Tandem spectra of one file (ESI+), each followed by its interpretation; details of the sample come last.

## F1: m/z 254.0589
DOMINANT, >60%: 156.012 [C6H6NO2S+ loss of C4H6N2O]	254.060 [C10H12N3O3S+ precursor]
MINOR, 5-25%: 92.049 [C6H6N+]	93.057	99.055 [C4H7N2O+]	108.044 [C6H6NO+]	147.079 [C8H9N3+•]	160.087 [C9H10N3+ loss of CH2O3S]	188.082 [C10H10N3O+ loss of H2O2S]	190.098 [C10H12N3O+ loss of O2S]
TRACE, <5%: 146.072	148.087	194.038
What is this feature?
Likely formula C10H11N3O3S ([M+H]+, ion C10H12N3O3S+). Class: Benzene and substituted derivatives. Elutes at 2.4 min.

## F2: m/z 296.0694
DOMINANT, >60%: 296.070 [C12H14N3O4S+ precursor]
MAJOR, 25-60%: 198.022 [C8H8NO3S+ from *S(=O)(=O)c1ccc(NC(C)=O)cc1]
MINOR, 5-25%: 108.044 [C6H6NO+]	134.060 [C8H8NO+ from *c1ccc(NC(C)=O)cc1]	136.076 [C8H10NO+ from *c1ccc(NC(C)=O)cc1]	162.066 [C8H8N3O+]	188.082 [C10H10N3O+]	190.098 [C10H12N3O+]	194.038 [C8H8N3OS+]	236.049 [C10H10N3O2S+ loss of C2H4O2]
TRACE, <5%: 99.055 [C4H7N2O+ from *Nc1cc(C)on1]	135.068	146.072 [C8H8N3+]	150.055 [C8H8NO2+]	156.012 [C6H6NO2S+]	160.087 [C9H10N3+]	189.090	230.093 [C12H12N3O2+ loss of H2O2S]
What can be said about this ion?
Acetyl-sulfamethoxazole, C12H13N3O4S, [M+H]+, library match (level 2). SMILES CC(=O)Nc1ccc(S(=O)(=O)Nc2cc(C)on2)cc1. Class: Benzenoids / Benzene and substituted derivatives. Elutes at 2.4 min.

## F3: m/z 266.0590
DOMINANT, >60%: 266.059 [C11H12N3O3S+ precursor]
MAJOR, 25-60%: 168.012 [C7H6NO2S+ loss of C4H6N2O]
MINOR, 5-25%: 105.057 [C7H7N+•]	120.044 [C7H6NO+]	158.071 [C9H8N3+]	159.079 [C9H9N3+•]	172.087 [C10H10N3+ loss of CH2O3S]	175.087 [C10H11N2O+ loss of CHNO2S]	200.082 [C11H10N3O+ loss of H2O2S]	206.038 [C9H8N3OS+ loss of C2H4O2]
TRACE, <5%: 104.049 [C7H6N+]	106.065 [C7H8N+]	132.056 [C7H6N3+]	132.068 [C8H8N2+•]	144.068	156.012 [C6H6NO2S+]	160.087 [C9H10N3+]	178.020 [C8H6N2OS+•]
Which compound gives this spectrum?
Likely formula C11H11N3O3S ([M+H]+, ion C11H12N3O3S+). Elutes at 2.5 min.
Chance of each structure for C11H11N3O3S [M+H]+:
0.18 C=Nc1ccc(S(=O)(=O)Nc2cc(C)on2)cc1 (in silico)
0.82 something else

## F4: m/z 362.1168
DOMINANT, >60%: 362.117 [C17H20N3O4S+ precursor]
MAJOR, 25-60%: 150.092 [C9H12NO+]	168.102 [C9H14NO2+]	298.155 [C17H20N3O2+ loss of O2S]
MINOR, 5-25%: 149.071 [C8H9N2O+]	151.099 [C9H13NO+•]	166.087 [C9H12NO2+]	195.023	214.054 [C9H12NO3S+]
TRACE, <5%: 120.081 [C8H10N+]	136.076 [C8H10NO+]	283.131
What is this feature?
[M+H]+ of C17H19N3O4S. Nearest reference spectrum Omeprazole sulfone, COc1ccc2[nH]c(S(=O)(=O)Cc3ncc(C)c(OC)c3C)nc2c1; the fit is partial, so an isomer is as likely. Compound class: Benzimidazoles. Elutes at 2.9 min.

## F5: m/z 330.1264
DOMINANT, >60%: 330.127 [C17H20N3O2S+ precursor]
MAJOR, 25-60%: 182.064 [C9H12NOS+ from *SCc1ncc(C)c(OC)c1C]
MINOR, 5-25%: 149.071 [C8H9N2O+ from *c1nc2ccc(OC)cc2[nH]1]	150.092 [C9H12NO+ from *Cc1ncc(C)c(OC)c1C]	151.099 [C9H13NO+•]	297.147 [C17H19N3O2+•]
TRACE, <5%: 120.081	168.102 [C9H14NO2+]	296.140
What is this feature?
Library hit: Ufiprazole; C17H19N3O2S; [M+H]+; COc1ccc2nc(SCc3ncc(C)c(OC)c3C)[nH]c2c1. Class: Organoheterocyclic compounds / Benzimidazoles. Elutes at 3.3 min.

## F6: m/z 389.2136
DOMINANT, >60%: 341.211 [C22H29O3+ loss of CH4S]
MAJOR, 25-60%: 389.215 [C23H33O3S+ precursor]
MINOR, 5-25%: 283.169 [C19H23O2+]	305.190 [C22H25O+ loss of CH8O2S]	323.201 [C22H27O2+ loss of CH6OS]	371.204 [C23H31O2S+ loss of H2O]
TRACE, <5%: 175.112	243.175	265.159	281.190	295.206
Best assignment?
Ion formula C23H33O3S+; adduct and structure open. Class: Steroids and steroid derivatives. Elutes at 3.5 min.

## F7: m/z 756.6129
DOMINANT, >60%: 147.081 [C10H11O+]
MAJOR, 25-60%: 459.347 [C29H47O4+]	483.347 [C31H47O4+]	575.504 [C37H67O4+]
MINOR, 5-25%: 91.054 [C7H7+]	95.085 [C7H11+]	109.101 [C8H13+]	129.070 [C10H9+]	263.237 [C18H31O+]	457.332 [C29H45O4+]	485.363 [C31H49O4+]
TRACE, <5%: 121.101	123.117 [C9H15+]	135.117	137.133	239.237 [C16H31O+]	313.274	337.274
Which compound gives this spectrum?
Likely formula C47H78O6 ([M+NH4]+, ion C47H82NO6+). Class: Glycerolipids. Elutes at 24.3 min.
Chance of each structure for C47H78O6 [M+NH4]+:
0.08 CCCCCC=CCC=CCCCCCCCC(=O)OCC(COC(=O)CCCc1ccccc1)OC(=O)CCCCCCCCCCCCCCC (in silico)
0.05 CCCCCC=CCC=CCCCCCCCC(=O)OC(COC(=O)CCCCCCCCCCCCCCC)COC(=O)CCCc1ccccc1 (in silico)
0.87 something else

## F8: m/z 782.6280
DOMINANT, >60%: 147.081 [C10H11O+]
MAJOR, 25-60%: 483.348 [C31H47O4+]	485.363 [C31H49O4+]	601.520 [C39H69O4+]
MINOR, 5-25%: 91.054 [C7H7+]	95.085 [C7H11+]	109.101 [C8H13+]	129.070 [C10H9+]	263.237 [C18H31O+]	265.253 [C18H33O+]
TRACE, <5%: 97.101	121.101 [C9H13+]	123.117	135.117 [C10H15+]	149.133	247.242	337.274	339.290 [C21H39O3+]
What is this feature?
Likely formula C49H80O6 ([M+NH4]+, ion C49H84NO6+). Class: Glycerolipids. Elutes at 24.4 min.
Chance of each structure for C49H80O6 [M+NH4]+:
0.12 CCCCCC=CCC=CCCCCCCCC(=O)OC(COC(=O)CCCCCCCC=CCCCCCCCC)COC(=O)CCCc1ccccc1 (in silico)
0.03 CCCCCC=CCC=CCCCCCCCC(=O)OCC(COC(=O)CCCCCCCC=CCCCCCCCC)OC(=O)CCCc1ccccc1 (in silico)
0.85 something else

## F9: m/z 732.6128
DOMINANT, >60%: 147.081 [C10H11O+]	459.347 [C29H47O4+]
MAJOR, 25-60%: 551.504 [C35H67O4+]
MINOR, 5-25%: 91.054 [C7H7+]	95.085 [C7H11+]	109.101 [C8H13+]	129.070 [C10H9+]	239.237 [C16H31O+]	313.274 [C19H37O3+]	431.316 [C27H43O4+]
TRACE, <5%: 97.101	123.117 [C9H15+]	137.132	487.379 [C31H51O4+]
Annotation?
Likely formula C45H78O6 ([M+NH4]+, ion C45H82NO6+). Class: Glycerolipids. Elutes at 25.0 min.
Chance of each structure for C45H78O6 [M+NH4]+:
0.11 CCCCCCCCCCCCCCCC(=O)OCC(COC(=O)CCCc1ccccc1)OC(=O)CCCCCCCCCCCCCCC (in silico)
0.08 CCCCCCCCCCCCCCCC(=O)OCC(COC(=O)CCCCCCCCCCCCCCC)OC(=O)CCCc1ccccc1 (in silico)
0.81 something else

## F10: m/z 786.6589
DOMINANT, >60%: 147.081 [C10H11O+]
MAJOR, 25-60%: 485.363 [C31H49O4+]	487.378 [C31H51O4+]	605.551 [C39H73O4+]
MINOR, 5-25%: 91.054 [C7H7+]	95.085 [C7H11+]	109.101 [C8H13+]	129.070 [C10H9+]	184.073	265.253 [C18H33O+]
TRACE, <5%: 97.101 [C7H13+]	111.117	121.101	123.117	135.117	267.268	339.289	341.305
Identity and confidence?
Likely formula C49H84O6 ([M+NH4]+, ion C49H88NO6+). Class: Glycerolipids. Elutes at 25.8 min.
Chance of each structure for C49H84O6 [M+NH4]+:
0.13 CCCCCCCCC=CCCCCCCCC(=O)OC(COC(=O)CCCCCCCCCCCCCCCCC)COC(=O)CCCc1ccccc1 (in silico)
0.03 CCCCCCCCC=CCCCCCCCC(=O)OCC(COC(=O)CCCCCCCCCCCCCCCCC)OC(=O)CCCc1ccccc1 (in silico)
0.84 something else

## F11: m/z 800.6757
DOMINANT, >60%: 161.133 [C12H17+]	577.519 [C37H69O4+]
MAJOR, 25-60%: 501.395 [C32H53O4+]	527.410 [C34H55O4+]
MINOR, 5-25%: 95.085 [C7H11+]	239.237 [C16H31O+]	265.253 [C18H33O+]
TRACE, <5%: 97.101	109.101 [C8H13+]	119.086 [C9H11+]	121.101	123.117	135.117	247.243
Which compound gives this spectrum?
Best ion formula, uncertain: C50H90NO6+. Elutes at 26.0 min.

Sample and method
Organism or sample type: Homo sapiens
MS platform: LTQ Velos ETD
Study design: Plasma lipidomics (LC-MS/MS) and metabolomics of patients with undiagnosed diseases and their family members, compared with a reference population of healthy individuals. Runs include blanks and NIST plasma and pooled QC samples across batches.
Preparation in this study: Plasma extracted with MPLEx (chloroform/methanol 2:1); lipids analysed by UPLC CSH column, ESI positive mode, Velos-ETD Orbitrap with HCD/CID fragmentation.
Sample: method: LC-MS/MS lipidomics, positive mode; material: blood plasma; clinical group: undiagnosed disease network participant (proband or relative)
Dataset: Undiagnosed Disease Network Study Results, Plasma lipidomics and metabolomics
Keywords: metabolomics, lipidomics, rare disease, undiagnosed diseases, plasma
